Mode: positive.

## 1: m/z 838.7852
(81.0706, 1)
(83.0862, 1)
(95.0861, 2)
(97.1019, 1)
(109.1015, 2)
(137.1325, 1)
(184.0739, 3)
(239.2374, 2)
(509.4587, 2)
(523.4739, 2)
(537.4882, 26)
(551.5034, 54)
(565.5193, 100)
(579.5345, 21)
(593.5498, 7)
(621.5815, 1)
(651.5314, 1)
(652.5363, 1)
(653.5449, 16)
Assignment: Assigned ions: 593.5498 C38H73O4+, 579.5345 C37H71O4+, 565.5193 C36H69O4+, 551.5034 C35H67O4+, 537.4882 C34H65O4+. [M+NH4]+ of TG 49:0, C52H100O6 (rule-based lipid annotation). Sum composition; the individual chains are not resolved. It comes off at 1402 s.

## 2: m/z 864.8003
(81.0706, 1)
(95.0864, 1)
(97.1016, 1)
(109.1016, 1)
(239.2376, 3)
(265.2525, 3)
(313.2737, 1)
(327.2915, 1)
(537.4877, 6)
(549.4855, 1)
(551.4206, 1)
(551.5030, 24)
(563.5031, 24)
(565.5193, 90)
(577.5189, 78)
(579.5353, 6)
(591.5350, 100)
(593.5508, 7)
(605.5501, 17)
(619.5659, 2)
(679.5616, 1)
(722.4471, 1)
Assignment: Level 3: TG 51:1 | C54H102O6 | [M+NH4]+. It comes off at 1403 s.

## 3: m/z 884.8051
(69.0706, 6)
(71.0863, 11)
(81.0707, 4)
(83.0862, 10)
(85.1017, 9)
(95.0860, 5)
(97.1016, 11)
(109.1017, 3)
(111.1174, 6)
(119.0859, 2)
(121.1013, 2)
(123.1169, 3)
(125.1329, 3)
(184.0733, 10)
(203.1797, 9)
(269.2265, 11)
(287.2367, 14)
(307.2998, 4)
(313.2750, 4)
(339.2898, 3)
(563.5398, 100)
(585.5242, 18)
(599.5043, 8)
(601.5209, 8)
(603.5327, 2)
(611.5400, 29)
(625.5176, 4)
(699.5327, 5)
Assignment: Ion formula probably C57H106NO5+. It comes off at 1404 s.

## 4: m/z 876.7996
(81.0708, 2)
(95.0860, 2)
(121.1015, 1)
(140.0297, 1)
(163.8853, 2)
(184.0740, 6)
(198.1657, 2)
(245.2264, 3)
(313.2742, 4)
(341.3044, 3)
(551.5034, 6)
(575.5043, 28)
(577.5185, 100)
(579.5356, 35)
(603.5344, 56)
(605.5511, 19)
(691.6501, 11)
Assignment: Fragments: 603.5344 C39H71O4+, 577.5185 C37H69O4+. triacylglycerol; TG 52:2; C55H102O6; [M+NH4]+. It comes off at 1406 s.

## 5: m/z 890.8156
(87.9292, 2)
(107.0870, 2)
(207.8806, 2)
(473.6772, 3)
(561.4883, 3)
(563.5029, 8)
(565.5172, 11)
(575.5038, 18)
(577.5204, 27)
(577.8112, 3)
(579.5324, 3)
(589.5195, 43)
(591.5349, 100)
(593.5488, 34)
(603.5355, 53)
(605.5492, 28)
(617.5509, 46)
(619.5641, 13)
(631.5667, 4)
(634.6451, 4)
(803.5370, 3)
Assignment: Level 3: TG 53:2 | C56H104O6 | [M+NH4]+. Only the total of carbons and double bonds is known. It comes off at 1410 s.

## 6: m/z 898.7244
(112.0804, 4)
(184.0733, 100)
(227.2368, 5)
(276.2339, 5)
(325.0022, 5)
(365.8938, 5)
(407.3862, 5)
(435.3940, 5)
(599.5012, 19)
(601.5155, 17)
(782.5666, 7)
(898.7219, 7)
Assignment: phosphatidylcholine; PC 44:2; C52H100NO8P; [M+H]+. It comes off at 1414 s.

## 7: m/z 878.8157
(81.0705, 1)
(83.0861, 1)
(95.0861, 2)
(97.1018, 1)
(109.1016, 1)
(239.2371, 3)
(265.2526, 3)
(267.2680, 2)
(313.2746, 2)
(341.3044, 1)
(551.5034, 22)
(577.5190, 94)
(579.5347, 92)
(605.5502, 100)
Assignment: Fragments: 605.5502 C39H73O4+, 579.5347 C37H71O4+, 577.5190 C37H69O4+. Lipid: TG 52:1 (C55H104O6, [M+NH4]+). It comes off at 1416 s.

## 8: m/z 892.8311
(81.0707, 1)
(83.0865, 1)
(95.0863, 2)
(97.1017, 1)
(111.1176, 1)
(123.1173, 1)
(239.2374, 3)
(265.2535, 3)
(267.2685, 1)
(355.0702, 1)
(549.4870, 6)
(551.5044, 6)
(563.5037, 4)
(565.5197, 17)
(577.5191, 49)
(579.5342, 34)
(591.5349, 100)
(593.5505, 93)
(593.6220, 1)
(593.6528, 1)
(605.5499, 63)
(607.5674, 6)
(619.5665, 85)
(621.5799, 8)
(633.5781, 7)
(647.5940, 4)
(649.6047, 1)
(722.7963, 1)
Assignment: Fragments: 619.5665 C40H75O4+, 605.5499 C39H73O4+, 593.5505 C38H73O4+, 591.5349 C38H71O4+, 579.5342 C37H71O4+, 577.5191 C37H69O4+. triacylglycerol; TG 53:1; C56H106O6; [M+NH4]+. Only the total of carbons and double bonds is known. It comes off at 1431 s.

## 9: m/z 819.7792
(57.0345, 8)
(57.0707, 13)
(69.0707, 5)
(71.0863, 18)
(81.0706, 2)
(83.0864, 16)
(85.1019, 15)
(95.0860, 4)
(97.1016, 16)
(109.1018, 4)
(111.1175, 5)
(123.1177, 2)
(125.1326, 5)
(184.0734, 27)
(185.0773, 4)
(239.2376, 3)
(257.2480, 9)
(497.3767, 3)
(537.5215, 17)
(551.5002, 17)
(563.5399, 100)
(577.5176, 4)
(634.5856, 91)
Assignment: Main product ions: 563.5399 C37H71O3+, 97.1016 C7H13+, 83.0864 C6H11+, 71.0863 C5H11+. C53H103O5+; most likely C53H102O5 as [M+H]+. No structure assigned. Likely class: Glycerolipids. It comes off at 1433 s.

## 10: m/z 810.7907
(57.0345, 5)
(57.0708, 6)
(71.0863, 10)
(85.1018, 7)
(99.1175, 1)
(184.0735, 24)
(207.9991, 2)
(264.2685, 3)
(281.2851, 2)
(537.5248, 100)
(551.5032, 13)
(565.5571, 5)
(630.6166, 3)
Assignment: Ion formula probably C51H104NO5+. It comes off at 1433 s.

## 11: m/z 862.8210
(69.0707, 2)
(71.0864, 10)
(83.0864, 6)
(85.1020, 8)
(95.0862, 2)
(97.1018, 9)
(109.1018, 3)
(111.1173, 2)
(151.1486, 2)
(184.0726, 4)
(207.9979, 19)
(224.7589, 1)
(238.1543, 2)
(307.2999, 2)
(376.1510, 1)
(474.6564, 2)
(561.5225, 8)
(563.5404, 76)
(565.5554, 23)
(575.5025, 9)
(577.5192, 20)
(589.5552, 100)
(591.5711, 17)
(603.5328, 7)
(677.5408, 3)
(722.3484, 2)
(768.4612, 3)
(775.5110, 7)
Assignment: Lipid TG O-52:2 (C55H104O5, [M+NH4]+), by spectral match. Sum composition; the individual chains are not resolved. It comes off at 1436 s.

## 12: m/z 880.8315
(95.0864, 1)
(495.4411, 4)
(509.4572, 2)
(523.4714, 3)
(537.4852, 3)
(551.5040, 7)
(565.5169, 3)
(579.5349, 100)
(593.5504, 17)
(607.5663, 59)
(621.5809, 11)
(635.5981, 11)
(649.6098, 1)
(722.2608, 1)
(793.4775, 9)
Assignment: Peaks explained: 635.5981 C41H79O4+, 621.5809 C40H77O4+, 607.5663 C39H75O4+, 593.5504 C38H73O4+, 579.5349 C37H71O4+, 551.5040 C35H67O4+. triacylglycerol; TG 52:0; C55H106O6; [M+NH4]+. Sum composition; the individual chains are not resolved. It comes off at 1437 s.

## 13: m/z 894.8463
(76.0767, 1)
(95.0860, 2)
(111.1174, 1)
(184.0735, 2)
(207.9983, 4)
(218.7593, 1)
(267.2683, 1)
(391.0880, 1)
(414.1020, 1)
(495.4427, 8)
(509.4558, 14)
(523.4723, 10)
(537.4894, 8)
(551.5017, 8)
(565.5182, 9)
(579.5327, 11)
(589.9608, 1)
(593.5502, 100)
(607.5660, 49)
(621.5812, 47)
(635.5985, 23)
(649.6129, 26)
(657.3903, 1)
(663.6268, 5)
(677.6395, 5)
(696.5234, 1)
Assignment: [M+NH4]+ of TG 53:0, C56H108O6 (rule-based lipid annotation). It comes off at 1451 s.

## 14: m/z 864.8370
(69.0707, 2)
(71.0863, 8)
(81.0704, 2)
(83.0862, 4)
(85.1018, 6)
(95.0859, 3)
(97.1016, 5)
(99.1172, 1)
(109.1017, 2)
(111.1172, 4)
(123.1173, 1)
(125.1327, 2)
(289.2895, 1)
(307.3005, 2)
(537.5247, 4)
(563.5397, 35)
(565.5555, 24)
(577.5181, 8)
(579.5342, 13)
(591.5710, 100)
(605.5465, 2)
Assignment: Assigned ions: 591.5710 C39H75O3+, 579.5342 C37H71O4+, 565.5555 C37H73O3+, 563.5397 C37H71O3+. C55H110NO5+; most likely C55H106O5 as [M+NH4]+. No structure assigned. Likely class: Glycerolipids. It comes off at 1459 s.

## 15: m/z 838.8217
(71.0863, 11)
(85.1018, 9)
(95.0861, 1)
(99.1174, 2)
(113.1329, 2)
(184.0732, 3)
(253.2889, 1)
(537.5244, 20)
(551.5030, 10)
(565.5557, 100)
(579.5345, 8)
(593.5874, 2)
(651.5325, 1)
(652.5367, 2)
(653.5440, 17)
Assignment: C53H108NO5+; most likely C53H104O5 as [M+NH4]+. No structure assigned. Likely class: Glycerolipids. It comes off at 1460 s.

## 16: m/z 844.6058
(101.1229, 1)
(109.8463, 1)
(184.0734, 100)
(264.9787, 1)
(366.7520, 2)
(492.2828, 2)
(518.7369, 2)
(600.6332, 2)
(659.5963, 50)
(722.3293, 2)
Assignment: Level 3: PS 40:2 | C46H86NO10P | [M+H]+. It comes off at 1471 s.

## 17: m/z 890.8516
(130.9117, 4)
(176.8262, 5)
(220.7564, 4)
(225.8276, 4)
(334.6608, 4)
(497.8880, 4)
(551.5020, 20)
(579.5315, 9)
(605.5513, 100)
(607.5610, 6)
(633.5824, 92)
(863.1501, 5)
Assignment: Main product ions: 633.5824 C41H77O4+, 605.5513 C39H73O4+, 551.5020 C35H67O4+. Ion formula probably C57H112NO5+. It comes off at 1476 s.

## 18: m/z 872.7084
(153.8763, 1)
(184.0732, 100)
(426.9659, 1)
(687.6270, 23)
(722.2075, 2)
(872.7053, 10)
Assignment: Lipid: PC 42:1 (C50H98NO8P, [M+H]+). It comes off at 1479 s.

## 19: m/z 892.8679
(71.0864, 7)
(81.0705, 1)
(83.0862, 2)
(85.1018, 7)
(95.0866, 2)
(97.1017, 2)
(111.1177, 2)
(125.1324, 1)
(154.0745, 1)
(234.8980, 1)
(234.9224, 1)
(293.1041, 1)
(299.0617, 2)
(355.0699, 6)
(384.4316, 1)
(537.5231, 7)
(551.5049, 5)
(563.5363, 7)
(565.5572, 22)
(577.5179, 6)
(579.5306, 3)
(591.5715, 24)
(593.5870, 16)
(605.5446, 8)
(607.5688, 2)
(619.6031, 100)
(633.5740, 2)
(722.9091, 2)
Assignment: Ion formula probably C57H114NO5+. It comes off at 1487 s.

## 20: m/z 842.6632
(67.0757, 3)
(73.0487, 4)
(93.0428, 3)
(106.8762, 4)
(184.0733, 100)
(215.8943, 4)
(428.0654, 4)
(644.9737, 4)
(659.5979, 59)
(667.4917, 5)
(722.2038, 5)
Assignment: phosphatidylcholine; PC 40:2; C48H92NO8P; [M+H]+. It comes off at 1608 s.

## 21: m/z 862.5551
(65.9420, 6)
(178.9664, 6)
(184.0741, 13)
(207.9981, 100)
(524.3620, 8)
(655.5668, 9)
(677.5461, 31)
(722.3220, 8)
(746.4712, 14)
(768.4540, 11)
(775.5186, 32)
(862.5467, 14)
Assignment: C46H82NNaO10P+; most likely C46H82NO10P as [M+Na]+. No structure assigned. Likely class: Glycerophospholipids. It comes off at 1656 s.

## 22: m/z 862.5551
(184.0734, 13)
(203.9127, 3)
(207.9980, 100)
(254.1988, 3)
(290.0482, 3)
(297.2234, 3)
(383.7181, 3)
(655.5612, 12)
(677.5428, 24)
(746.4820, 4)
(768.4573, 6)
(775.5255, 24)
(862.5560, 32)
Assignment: C46H82NNaO10P+; most likely C46H82NO10P as [M+Na]+. No structure assigned. Likely class: Glycerophospholipids. It comes off at 1697 s.

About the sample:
Source: Mus musculus
Instrument: Q Exactive
Genotype: wild type
Extract: chloroform lipid extract, 3x diluted
Material: whole brain
Data set: MetaboLights MTBLS378 - GNPS FDR-controlled metabolite annotation for high-resolution imaging mass spectrometry imaging MS (LC-MS assay)
Keywords: GNPS Metabolomics MetaboLights
Accession: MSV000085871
